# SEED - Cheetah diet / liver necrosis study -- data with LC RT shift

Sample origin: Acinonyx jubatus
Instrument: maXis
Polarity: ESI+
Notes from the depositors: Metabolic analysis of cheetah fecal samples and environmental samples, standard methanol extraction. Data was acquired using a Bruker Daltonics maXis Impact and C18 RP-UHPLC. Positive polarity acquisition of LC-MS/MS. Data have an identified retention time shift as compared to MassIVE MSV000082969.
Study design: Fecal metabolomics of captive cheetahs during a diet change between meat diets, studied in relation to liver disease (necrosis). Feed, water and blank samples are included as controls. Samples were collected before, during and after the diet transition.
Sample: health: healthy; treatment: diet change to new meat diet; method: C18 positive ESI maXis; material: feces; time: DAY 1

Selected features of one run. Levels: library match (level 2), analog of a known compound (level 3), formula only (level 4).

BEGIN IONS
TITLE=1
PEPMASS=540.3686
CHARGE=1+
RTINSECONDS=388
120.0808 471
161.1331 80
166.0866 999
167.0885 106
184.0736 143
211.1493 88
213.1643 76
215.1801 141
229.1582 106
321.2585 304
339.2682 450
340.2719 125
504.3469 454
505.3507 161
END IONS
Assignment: Putatively Phe-DCA (C33H49NO5, [M+H]+): CC(CCC(=O)NC(Cc1ccccc1)C(=O)O)C1CCC2C3CCC4CC(O)CCC4(C)C3CC(O)C12C The isomer Phenylalanine conjugated chenodeoxycholic acid (CC(CCC(=O)NC(Cc1ccccc1)C(=O)O)C1CCC2C3C(O)CC4CC(O)CCC4(C)C3CCC12C) fits about as well.
Peaks:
120.0808 = C8H10N+
161.1331 = C12H17+
166.0866 = C9H12NO2+
213.1643 = C16H21+
215.1801 = C16H23+
229.1582 = C16H21O+
321.2585 = C24H33+
339.2682 = C24H35O+
504.3469 = C33H46NO3+ (2 H2O lost)

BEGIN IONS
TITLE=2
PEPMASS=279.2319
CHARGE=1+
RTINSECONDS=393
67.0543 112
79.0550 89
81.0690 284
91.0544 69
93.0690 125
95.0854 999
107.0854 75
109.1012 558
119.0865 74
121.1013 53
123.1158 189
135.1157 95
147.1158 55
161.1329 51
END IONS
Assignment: Composition C18H31O2+; not identified further.
Peaks:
67.0543 = C5H7+
79.0550 = C6H7+
81.0690 = C6H9+
91.0544 = C7H7+
93.0690 = C7H9+
95.0854 = C7H11+
107.0854 = C8H11+
109.1012 = C8H13+
119.0865 = C9H11+
121.1013 = C9H13+
147.1158 = C11H15+
161.1329 = C12H17+

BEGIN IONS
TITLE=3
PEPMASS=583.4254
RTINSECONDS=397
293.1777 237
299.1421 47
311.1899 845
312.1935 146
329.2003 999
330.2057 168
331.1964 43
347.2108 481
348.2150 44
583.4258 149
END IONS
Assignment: Unknown.

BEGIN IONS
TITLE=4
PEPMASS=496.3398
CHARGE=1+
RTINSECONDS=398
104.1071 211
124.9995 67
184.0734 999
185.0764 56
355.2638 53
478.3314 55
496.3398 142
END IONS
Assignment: [M+H]+ of LPC 16:0, C24H50NO7P (rule-based lipid annotation).
Peaks:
104.1071 = C5H14NO+
124.9995 = C2H6O4P+
184.0734 = C5H15NO4P+
496.3398 = C24H51NO7P+ (precursor)

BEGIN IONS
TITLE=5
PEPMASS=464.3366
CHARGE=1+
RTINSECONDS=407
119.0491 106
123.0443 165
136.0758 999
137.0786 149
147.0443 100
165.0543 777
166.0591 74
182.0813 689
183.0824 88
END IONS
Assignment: Composition C27H46NO5+; not identified further.
Peaks:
119.0491 = C8H7O+
123.0443 = C7H7O2+
136.0758 = C8H10NO+
147.0443 = C9H7O2+
165.0543 = C9H9O3+
182.0813 = C9H12NO3+

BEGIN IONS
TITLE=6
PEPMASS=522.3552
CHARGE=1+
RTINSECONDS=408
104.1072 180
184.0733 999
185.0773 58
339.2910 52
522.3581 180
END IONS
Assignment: [M+H]+ of LPC 18:1, C26H52NO7P (rule-based lipid annotation).
Peaks:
104.1072 = C5H14NO+
184.0733 = C5H15NO4P+
522.3581 = C26H53NO7P+ (precursor)

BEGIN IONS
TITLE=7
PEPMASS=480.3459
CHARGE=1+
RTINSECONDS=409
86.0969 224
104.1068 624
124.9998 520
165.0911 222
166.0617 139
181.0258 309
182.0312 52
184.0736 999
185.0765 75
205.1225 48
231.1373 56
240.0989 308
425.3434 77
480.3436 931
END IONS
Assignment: C24H51NO6P+; most likely C24H50NO6P as [M+H]+. No structure assigned.
Peaks:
86.0969 = C5H12N+
104.1068 = C5H14NO+
124.9998 = C2H6O4P+
165.0911 = C10H13O2+
166.0617 = C9H10O3+•
181.0258 = C5H10O5P+
184.0736 = C5H15NO4P+
205.1225 = C13H17O2+
231.1373 = C15H19O2+
240.0989 = C8H19NO5P+
480.3436 = C24H51NO6P+ (precursor)

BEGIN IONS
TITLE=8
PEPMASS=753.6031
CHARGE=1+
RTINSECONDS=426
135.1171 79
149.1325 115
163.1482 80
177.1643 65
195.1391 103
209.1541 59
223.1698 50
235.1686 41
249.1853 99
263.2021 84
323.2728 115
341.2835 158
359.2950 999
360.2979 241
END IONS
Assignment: Composition C48H81O6+; not identified further. Class: Steroids and steroid derivatives.
Peaks:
135.1171 = C10H15+
149.1325 = C11H17+
163.1482 = C12H19+
177.1643 = C13H21+
209.1541 = C13H21O2+
223.1698 = C14H23O2+
235.1686 = C15H23O2+
249.1853 = C16H25O2+
323.2728 = C24H35+
341.2835 = C24H37O+
359.2950 = C24H39O2+

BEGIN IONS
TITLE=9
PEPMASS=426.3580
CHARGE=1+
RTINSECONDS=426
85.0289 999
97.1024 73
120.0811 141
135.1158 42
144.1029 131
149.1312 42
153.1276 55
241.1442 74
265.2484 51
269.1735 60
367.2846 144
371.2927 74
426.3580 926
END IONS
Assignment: acylcarnitine; CAR 18:1; C25H47NO4; [M+H]+. The chain is known only by its carbons and double bonds.
Peaks:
85.0289 = C4H5O2+
120.0811 = C8H10N+
144.1029 = C7H14NO2+
153.1276 = C10H17O+
241.1442 = C13H21O4+
367.2846 = C22H39O4+ (C3H9N lost)
426.3580 = C25H48NO4+ (precursor)

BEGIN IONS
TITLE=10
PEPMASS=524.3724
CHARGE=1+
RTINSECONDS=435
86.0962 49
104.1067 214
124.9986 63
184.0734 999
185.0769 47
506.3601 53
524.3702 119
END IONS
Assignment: Level 3: LPC 18:0 | C26H54NO7P | [M+H]+. Branching and the place of the chain on the backbone are not determined.
Peaks:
86.0962 = C5H12N+
104.1067 = C5H14NO+
184.0734 = C5H15NO4P+
506.3601 = C26H53NO6P+ (H2O lost)
524.3702 = C26H55NO7P+ (precursor)

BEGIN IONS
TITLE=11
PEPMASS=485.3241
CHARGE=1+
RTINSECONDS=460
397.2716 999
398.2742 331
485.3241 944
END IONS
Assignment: C28H46NaO5+; most likely C28H46O5 as [M+Na]+. No structure assigned.
Peaks:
397.2716 = C24H38NaO3+ (C4H8O2 lost)
485.3241 = C28H46NaO5+ (precursor)
Structure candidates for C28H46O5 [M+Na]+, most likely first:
CCCC(=O)OC1CCC2(C)C(C1)CC(O)C1C2CCC2(C)C(C(C)CCC(=O)O)CCC12 (in silico), p=0.06
CC(CCC(=O)OCC=CCO)C1CCC2C3CCC4CC(O)CCC4(C)C3CC(O)C12C, p=0.04
CCCC(=O)OC1CCC2(C)C(CCC3C2CC(O)C2(C)C(C(C)CCC(=O)O)CCC32)C1 (in silico), p=0.04
none of these, p=0.86

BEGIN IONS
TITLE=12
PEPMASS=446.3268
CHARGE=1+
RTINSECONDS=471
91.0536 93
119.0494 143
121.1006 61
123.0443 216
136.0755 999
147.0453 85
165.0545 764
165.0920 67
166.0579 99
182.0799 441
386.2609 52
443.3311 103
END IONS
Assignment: Composition C27H44NO4+; not identified further.
Peaks:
91.0536 = C7H7+
119.0494 = C8H7O+
121.1006 = C9H13+
123.0443 = C7H7O2+
136.0755 = C8H10NO+
165.0545 = C9H9O3+

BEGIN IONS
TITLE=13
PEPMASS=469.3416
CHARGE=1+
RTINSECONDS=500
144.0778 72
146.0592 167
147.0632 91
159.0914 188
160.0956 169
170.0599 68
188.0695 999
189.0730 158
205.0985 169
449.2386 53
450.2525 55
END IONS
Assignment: [M+H]+ of FA 18:1 amide of tryptophan, C29H44N2O3; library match, given at the level the spectrum supports.
Peaks:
146.0592 = C9H8NO+
159.0914 = C10H11N2+
170.0599 = C11H8NO+

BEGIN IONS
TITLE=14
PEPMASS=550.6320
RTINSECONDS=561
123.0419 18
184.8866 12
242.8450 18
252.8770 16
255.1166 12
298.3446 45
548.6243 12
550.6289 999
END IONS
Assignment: Unassigned.

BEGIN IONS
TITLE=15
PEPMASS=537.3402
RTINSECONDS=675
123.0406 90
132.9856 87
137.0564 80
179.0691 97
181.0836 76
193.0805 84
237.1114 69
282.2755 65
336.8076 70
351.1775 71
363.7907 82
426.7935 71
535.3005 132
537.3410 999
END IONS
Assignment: Not annotated.

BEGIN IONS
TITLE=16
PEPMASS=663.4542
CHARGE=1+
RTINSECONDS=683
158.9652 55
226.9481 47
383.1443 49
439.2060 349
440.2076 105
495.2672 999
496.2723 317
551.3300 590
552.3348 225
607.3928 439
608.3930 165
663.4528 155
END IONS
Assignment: Putatively Tris(2,4-di-tert-butylphenyl)phosphate (C42H63O4P, [M+H]+): O=P(Oc1ccc(C(C)(C)C)cc1C(C)(C)C)(Oc1ccc(C(C)(C)C)cc1C(C)(C)C)Oc1ccc(C(C)(C)C)cc1C(C)(C)C.
Peaks:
495.2672 = C30H40O4P+
551.3300 = C34H48O4P+
607.3928 = C38H56O4P+ (C4H8 lost)
663.4528 = C42H64O4P+ (precursor)

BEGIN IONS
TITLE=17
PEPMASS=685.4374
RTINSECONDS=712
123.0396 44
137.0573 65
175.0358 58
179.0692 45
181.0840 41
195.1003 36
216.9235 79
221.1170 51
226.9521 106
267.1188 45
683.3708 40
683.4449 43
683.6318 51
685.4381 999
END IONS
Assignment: No confident match or formula.

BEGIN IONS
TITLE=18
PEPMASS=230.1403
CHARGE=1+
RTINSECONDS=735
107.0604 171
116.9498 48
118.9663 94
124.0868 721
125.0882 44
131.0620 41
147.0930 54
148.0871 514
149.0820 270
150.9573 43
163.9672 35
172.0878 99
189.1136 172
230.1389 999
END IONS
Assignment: Composition C12H16N5+; not identified further. Class: Diazines.
Peaks:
107.0604 = C6H7N2+
124.0868 = C6H10N3+
148.0871 = C8H10N3+ (C4H6N2 lost)
149.0820 = C7H9N4+ (C5H7N lost)
172.0878 = C10H10N3+ (C2H6N2 lost)
189.1136 = C10H13N4+ (C2H3N lost)
230.1389 = C12H16N5+ (precursor)
